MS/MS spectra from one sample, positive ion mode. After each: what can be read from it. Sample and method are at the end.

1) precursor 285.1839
79.054; 16.4 C6H7+ / 91.054; 19.5 C7H7+ / 93.070; 22.0 C7H9+ / 95.086; 19.7 C7H11+ / 105.070; 28.8 C8H9+ / 119.086; 16.5 C9H11+ / 129.070; 24.0 C10H9+ / 131.085; 20.4 C10H11+ / 133.101; 17.4 C10H13+ / 143.085; 27.3 C11H11+ / 145.101; 16.2 C11H13+ / 157.101; 23.0 C12H13+ / 171.117; 22.1 C13H15+ / 183.117; 19.2 C14H15+ / 225.163; 25.5 C17H21+ loss of C2H4O2 / 267.173; 21.4 C19H23O+ loss of H2O / 268.263; 25.8 / 285.185; 100.0 C19H25O2+ precursor
Result: Ion formula C19H25O2+; adduct and structure open. (p = 1.00). Elutes at 3.6 min.

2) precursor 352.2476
67.055; 47.0 C5H7+ / 79.054; 57.0 C6H7+ / 81.070; 89.4 C6H9+ / 91.054; 64.2 C7H7+ / 93.070; 83.1 C7H9+ / 95.086; 55.7 C7H11+ / 105.070; 100.0 C8H9+ / 117.070; 77.6 C9H9+ / 119.085; 62.7 C9H11+ / 121.065; 63.4 C8H9O+ / 129.070; 68.6 C10H9+ / 131.086; 88.7 C10H11+ / 133.065; 52.7 C9H9O+ / 133.101; 51.7 C10H13+ / 143.086; 95.7 C11H11+ / 145.101; 63.7 C11H13+ / 157.101; 67.4 C12H13+ / 171.117; 57.2 C13H15+
Result: Ion C20H34NO4+, likely [M+NH4]+ of C20H30O4; structure open. (p = 0.89). Elutes at 3.6 min.

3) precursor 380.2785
62.060; 30.7 / 67.055; 32.1 C5H7+ / 79.054; 36.1 C6H7+ / 81.070; 59.5 C6H9+ / 91.054; 35.3 C7H7+ / 93.070; 42.6 C7H9+ / 95.086; 38.9 C7H11+ / 105.070; 100.0 C8H9+ / 107.086; 30.2 C8H11+ / 109.065; 30.9 C7H9O+ / 117.070; 33.7 C9H9+ / 119.085; 33.9 C9H11+ / 131.086; 46.8 C10H11+ / 143.086; 29.6 C11H11+ / 148.112; 44.7 / 157.101; 37.5 C12H13+ / 251.179; 46.8 C19H23+ / 252.186; 52.9
Result: Ion formula C22H38NO4+; adduct and structure open. (p = 1.00). Elutes at 3.6 min.

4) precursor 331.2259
81.070; 37.1 C6H9+ / 91.054; 33.5 C7H7+ / 93.070; 26.8 C7H9+ / 101.060; 81.0 C5H9O2+ / 105.070; 31.1 C8H9+ / 117.070; 42.4 C9H9+ / 119.086; 25.0 C9H11+ / 129.055; 63.1 C6H9O3+ / 129.070; 31.3 C10H9+ / 131.085; 55.0 C10H11+ / 143.086; 27.7 C11H11+ / 145.101; 38.3 C11H13+ / 187.148; 100.0 C14H19+ / 263.179; 26.6 C20H23+ loss of CH8O3 / 281.189; 27.4 C20H25O+ loss of CH6O2 / 299.200; 45.4 C20H27O2+ loss of CH4O / 313.215; 24.3 / 331.227; 43.0 C21H31O3+ precursor
Result: Ion formula C21H31O3+; adduct and structure open. (p = 1.00). Elutes at 3.7 min.

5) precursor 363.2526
67.054; 64.4 C5H7+ / 69.070; 62.2 C5H9+ / 79.054; 58.0 C6H7+ / 81.070; 100.0 C6H9+ / 83.086; 48.1 C6H11+ / 91.054; 55.6 C7H7+ / 93.070; 77.4 C7H9+ / 95.085; 81.6 C7H11+ / 105.070; 82.4 C8H9+ / 107.086; 46.8 C8H11+ / 117.070; 41.9 C9H9+ / 119.085; 53.2 C9H11+ / 121.101; 41.8 C9H13+ / 126.022; 60.6 / 129.070; 41.4 C10H9+ / 131.085; 57.7 C10H11+ / 133.101; 38.6 C10H13+ / 145.101; 43.3 C11H13+
Result: Ion formula C22H35O4+; adduct and structure open. (p = 1.00). Elutes at 3.7 min.

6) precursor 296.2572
67.055; 49.5 C5H7+ / 69.070; 28.4 C5H9+ / 79.054; 26.6 C6H7+ / 81.070; 47.6 C6H9+ / 82.065; 20.1 C5H8N+ / 83.086; 19.4 C6H11+ / 86.060; 22.1 C4H8NO+ / 93.070; 29.5 C7H9+ / 95.085; 45.7 C7H11+ / 97.101; 17.8 C7H13+ / 105.070; 31.6 C8H9+ / 107.085; 25.5 C8H11+ / 109.101; 45.4 C8H13+ / 119.086; 17.5 C9H11+ / 121.101; 28.8 C9H13+ / 131.086; 20.1 C10H11+ / 151.112; 17.3 C10H15O+ / 278.247; 100.0 C18H32NO+ loss of H2O
Result: Ion formula C18H34NO2+; adduct and structure open. (p = 1.00). Elutes at 3.7 min.

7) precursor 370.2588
67.055; 57.9 C5H7+ / 69.070; 58.6 C5H9+ / 79.054; 53.3 C6H7+ / 81.034; 50.4 C5H5O+ / 81.070; 63.8 C6H9+ / 85.028; 48.0 C4H5O2+ / 91.054; 52.9 C7H7+ / 93.070; 70.2 C7H9+ / 95.049; 30.9 C6H7O+ / 95.085; 100.0 C7H11+ / 105.070; 79.1 C8H9+ / 107.085; 60.4 C8H11+ / 117.070; 66.4 C9H9+ / 119.085; 40.5 C9H11+ / 121.101; 43.6 C9H13+ / 131.085; 75.5 C10H11+ / 149.096; 63.2 C10H13O+ / 177.091; 40.0 C11H13O2+
Result: Ion formula C20H36NO5+; adduct and structure open. (p = 1.00). Elutes at 3.7 min.

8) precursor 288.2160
57.070; 16.6 C4H9+ / 60.045; 25.8 C2H6NO+ / 67.055; 9.0 C5H7+ / 69.070; 9.7 C5H9+ / 81.070; 16.9 C6H9+ / 88.039; 15.1 C3H6NO2+ / 91.054; 9.9 C7H7+ / 93.070; 12.0 C7H9+ / 95.086; 15.2 C7H11+ / 105.070; 23.5 C8H9+ / 106.050; 100.0 C3H8NO3+ / 109.101; 9.3 C8H13+ / 117.070; 11.6 C9H9+ / 119.086; 10.2 C9H11+ / 131.086; 15.3 C10H11+ / 145.101; 9.8 C11H13+ / 159.117; 11.1 C12H15+ / 269.267; 31.0
Result: Ion formula C15H30NO4+; adduct and structure open. (p = 0.99). Elutes at 3.8 min.

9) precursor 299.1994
93.070; 17.4 C7H9+ / 95.085; 16.5 C7H11+ / 105.070; 19.3 C8H9+ / 107.085; 16.2 C8H11+ / 117.070; 16.7 C9H9+ / 119.085; 18.4 C9H11+ / 129.070; 24.6 C10H9+ / 131.085; 18.2 C10H11+ / 133.101; 17.4 C10H13+ / 135.080; 19.1 C9H11O+ / 143.085; 23.6 C11H11+ / 145.101; 18.6 C11H13+ / 157.101; 22.6 C12H13+ / 171.117; 26.3 C13H15+ / 185.132; 16.8 C14H17+ / 263.179; 16.1 C20H23+ loss of 2 H2O / 281.189; 24.5 C20H25O+ loss of H2O / 299.200; 100.0 C20H27O2+ precursor
Result: Ion formula C20H27O2+; adduct and structure open. (p = 1.00). Elutes at 3.8 min.

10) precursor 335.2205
67.054; 47.9 C5H7+ / 79.054; 53.5 C6H7+ / 81.070; 82.1 C6H9+ / 91.054; 55.8 C7H7+ / 93.070; 64.9 C7H9+ / 95.086; 59.3 C7H11+ / 105.070; 65.5 C8H9+ / 107.085; 31.1 C8H11+ / 109.065; 59.0 C7H9O+ / 117.070; 43.3 C9H9+ / 119.085; 53.2 C9H11+ / 121.101; 37.9 C9H13+ / 131.085; 45.1 C10H11+ / 133.101; 49.4 C10H13+ / 145.101; 33.9 C11H13+ / 299.200; 43.3 C20H27O2+ loss of 2 H2O / 317.210; 37.3 C20H29O3+ loss of H2O / 335.220; 100.0 C20H31O4+ precursor
Result: Ion C20H31O4+, likely [M+H]+ of C20H30O4; structure open. (p = 0.83). Elutes at 3.9 min.

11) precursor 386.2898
67.055; 12.5 C5H7+ / 71.049; 46.4 C4H7O+ / 79.054; 11.0 C6H7+ / 81.070; 15.9 C6H9+ / 91.054; 16.9 C7H7+ / 93.070; 17.1 C7H9+ / 95.085; 13.0 C7H11+ / 99.044; 100.0 C5H7O2+ / 101.060; 41.6 C5H9O2+ / 105.070; 22.2 C8H9+ / 117.070; 15.0 C9H9+ / 119.085; 19.0 C9H11+ / 129.055; 27.1 C6H9O3+ / 131.070; 66.2 C6H11O3+ / 131.085; 16.5 C10H11+ / 133.101; 11.2 C10H13+ / 139.075; 12.4 C8H11O2+ / 189.164; 17.6 C14H21+
Result: Ion formula C21H40NO5+; adduct and structure open. (p = 0.99). Elutes at 3.9 min.

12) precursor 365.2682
67.055; 49.4 C5H7+ / 69.070; 37.6 C5H9+ / 79.054; 52.8 C6H7+ / 81.070; 68.0 C6H9+ / 93.070; 57.7 C7H9+ / 95.086; 64.5 C7H11+ / 105.070; 76.5 C8H9+ / 107.086; 37.6 C8H11+ / 117.070; 39.5 C9H9+ / 119.086; 37.6 C9H11+ / 121.065; 36.7 C8H9O+ / 131.086; 54.4 C10H11+ / 133.101; 36.6 C10H13+ / 143.086; 38.3 C11H11+ / 145.101; 43.0 C11H13+ / 283.206; 58.0 C20H27O+ loss of C2H10O3 / 301.216; 45.2 C20H29O2+ loss of C2H8O2 / 329.247; 100.0 C22H33O2+ loss of 2 H2O
Result: Ion formula C22H37O4+; adduct and structure open. (p = 1.00). Elutes at 3.9 min.
Ranked candidates: CCCCCC(O)C=CC1C(O)CC(O)C1CC=CCCCC(=O)OCC as [M+H-H2O]+ 0.25 | Clinprost, CCCCCC(O)C=CC1C(O)CC2C=C(CCCCC(=O)OC)CC21 as [M+H]+ 0.07 | CCCCCC(O)C=CC1C(O)CC2OC(CCCC(=O)OCC)CCC21 as [M+H-H2O]+ 0.03 | something else 0.65

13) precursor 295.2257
67.055; 64.2 C5H7+ / 71.086; 51.7 C5H11+ / 79.054; 38.7 C6H7+ / 81.070; 72.1 C6H9+ / 83.086; 46.3 C6H11+ / 93.070; 71.2 C7H9+ / 95.085; 64.6 C7H11+ / 97.101; 35.6 C7H13+ / 99.080; 37.8 C6H11O+ / 105.070; 40.8 C8H9+ / 107.085; 46.8 C8H11+ / 109.101; 37.0 C8H13+ / 111.080; 40.9 C7H11O+ / 121.101; 34.1 C9H13+ / 133.101; 42.4 C10H13+ / 135.117; 37.8 C10H15+ / 277.216; 100.0 C18H29O2+ loss of H2O / 295.227; 41.3 C18H31O3+ precursor
Result: Ion formula C18H31O3+; adduct and structure open. (p = 1.00). Elutes at 3.9 min.

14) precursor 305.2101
67.055; 6.4 C5H7+ / 69.070; 5.0 C5H9+ / 81.070; 14.4 C6H9+ / 91.054; 5.9 C7H7+ / 93.070; 6.0 C7H9+ / 95.086; 9.7 C7H11+ / 105.070; 6.3 C8H9+ / 107.086; 5.5 C8H11+ / 109.065; 6.2 C7H9O+ / 109.101; 5.3 C8H13+ / 111.044; 13.8 C6H7O2+ / 119.085; 5.0 C9H11+ / 125.060; 5.3 C7H9O2+ / 137.060; 100.0 C8H9O2+ / 147.117; 4.8 C11H15+ / 161.096; 6.0 C11H13O+ / 175.112; 5.4 C12H15O+ / 305.214; 8.2 C19H29O3+ precursor
Result: Ion formula C19H29O3+; adduct and structure open. (p = 0.98). Elutes at 3.9 min.

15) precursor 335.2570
69.070; 12.5 C5H9+ / 79.054; 9.8 C6H7+ / 81.070; 18.8 C6H9+ / 93.070; 16.0 C7H9+ / 95.085; 14.2 C7H11+ / 105.070; 14.3 C8H9+ / 107.085; 10.2 C8H11+ / 119.085; 11.8 C9H11+ / 121.101; 9.5 C9H13+ / 126.022; 19.7 / 131.086; 8.8 C10H11+ / 133.101; 9.7 C10H13+ / 147.117; 10.2 C11H15+ / 289.252; 33.8 C20H33O+ loss of CH2O2 / 317.211; 9.3 / 317.247; 100.0 C21H33O2+ loss of H2O / 318.250; 10.3 / 335.258; 10.7 C21H35O3+ precursor
Result: Ion formula C21H35O3+; adduct and structure open. (p = 0.99). Elutes at 4.0 min.

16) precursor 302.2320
56.050; 8.0 C3H6N+ / 57.070; 7.7 C4H9+ / 67.054; 4.3 C5H7+ / 71.086; 6.3 C5H11+ / 74.060; 35.8 C3H8NO+ / 81.070; 6.0 C6H9+ / 93.070; 4.2 C7H9+ / 95.086; 7.5 C7H11+ / 102.055; 38.4 C4H8NO2+ / 105.070; 6.9 C8H9+ / 109.101; 4.3 C8H13+ / 116.071; 4.3 C5H10NO2+ / 117.069; 5.2 C9H9+ / 120.066; 100.0 C4H10NO3+ / 131.086; 7.4 C10H11+ / 145.101; 5.8 C11H13+ / 159.117; 3.9 / 173.132; 3.9
Result: Ion C16H32NO4+, likely [M+H]+ of C16H31NO4; structure open. Class: Carboxylic acids and derivatives. (p = 0.95). Elutes at 4.0 min.
Ranked candidates for C16H31NO4 [M+H]+: 2-[dodecanoyl(2-hydroxyethyl)amino]acetic acid, CCCCCCCCCCCC(=O)N(CCO)CC(=O)O 0.39 | Thr-C12:0, CCCCCCCCCCCC(=O)NC(C(=O)O)C(C)O 0.09 | something else 0.52

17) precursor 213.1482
55.055; 5.0 C4H7+ / 57.070; 7.4 C4H9+ / 81.070; 5.6 C6H9+ / 83.049; 4.9 C5H7O+ / 85.065; 6.6 C5H9O+ / 93.070; 10.4 C7H9+ / 95.085; 11.7 C7H11+ / 107.085; 16.1 C8H11+ / 111.044; 100.0 C6H7O2+ / 125.060; 22.7 C7H9O2+ loss of C5H12O / 135.080; 13.2 C9H11O+ loss of C3H10O2 / 135.117; 27.1 C10H15+ loss of C2H6O3 / 139.075; 5.1 C8H11O2+ loss of C4H10O / 145.101; 21.9 C11H13+ loss of CH8O3 / 153.127; 7.3 C10H17O+ loss of C2H4O2 / 163.112; 31.4 C11H15O+ loss of CH6O2 / 181.122; 65.0 C11H17O2+ loss of CH4O / 195.137; 5.3 C12H19O2+ loss of H2O
Result: Ion formula C12H21O3+; adduct and structure open. (p = 1.00). Elutes at 4.0 min.

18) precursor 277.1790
81.070; 12.4 C6H9+ / 95.085; 4.0 C7H11+ / 107.085; 3.0 / 109.065; 5.9 C7H9O+ / 111.044; 14.0 C6H7O2+ / 121.101; 3.2 / 125.060; 3.0 / 135.117; 3.9 / 137.060; 100.0 C8H9O2+ / 138.063; 3.3 / 147.117; 4.5 C11H15+ / 149.096; 3.2 / 161.096; 5.2 C11H13O+ / 175.112; 4.4 C12H15O+ / 203.179; 4.9 C15H23+ loss of C2H2O3 / 231.174; 6.0 C16H23O+ loss of CH2O2 / 249.185; 3.4 / 277.179; 5.7 C17H25O3+ precursor
Result: Ion formula C17H25O3+; adduct and structure open. (p = 1.00). Elutes at 4.0 min.

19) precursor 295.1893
81.070; 7.9 C6H9+ / 95.085; 3.6 / 109.065; 3.9 / 111.044; 14.2 C6H7O2+ / 121.101; 3.2 / 125.060; 3.3 / 135.117; 4.3 C10H15+ / 137.060; 100.0 C8H9O2+ / 147.117; 4.9 C11H15+ / 149.096; 3.4 / 161.096; 5.5 C11H13O+ / 175.112; 4.4 C12H15O+ / 203.179; 6.3 C15H23+ loss of C2H4O4 / 213.164; 2.8 / 231.174; 9.4 C16H23O+ loss of CH2O2 + H2O / 249.184; 8.3 C16H25O2+ loss of CH2O2 / 277.179; 25.9 C17H25O3+ loss of H2O / 295.189; 8.9 C17H27O4+ precursor
Result: Ion formula C17H27O4+; adduct and structure open. (p = 0.99). Elutes at 4.0 min.

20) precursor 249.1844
67.055; 5.1 C5H7+ / 69.070; 7.1 C5H9+ / 81.070; 19.2 C6H9+ / 95.085; 7.4 C7H11+ / 107.086; 6.4 C8H11+ / 109.065; 7.5 C7H9O+ / 109.101; 5.5 C8H13+ / 111.044; 16.5 C6H7O2+ / 119.085; 5.7 C9H11+ / 121.101; 8.5 C9H13+ / 133.101; 6.1 C10H13+ / 137.060; 100.0 C8H9O2+ / 147.117; 10.4 C11H15+ / 161.096; 12.8 C11H13O+ loss of C5H12O / 175.112; 10.7 C12H15O+ loss of C4H10O / 203.179; 15.1 C15H23+ loss of CH2O2 / 231.174; 16.6 C16H23O+ loss of H2O / 249.185; 15.3 C16H25O2+ precursor
Result: Ion formula C16H25O2+; adduct and structure open. (p = 0.99). Elutes at 4.0 min.

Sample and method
Source given for the study: environmental samples
MS platform: Q Exactive
Study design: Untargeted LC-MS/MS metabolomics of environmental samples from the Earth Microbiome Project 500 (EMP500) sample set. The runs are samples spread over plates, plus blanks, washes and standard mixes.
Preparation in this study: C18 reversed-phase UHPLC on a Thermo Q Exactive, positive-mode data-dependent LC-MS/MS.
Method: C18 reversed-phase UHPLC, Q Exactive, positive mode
Study: EMP 500 Metabolomics
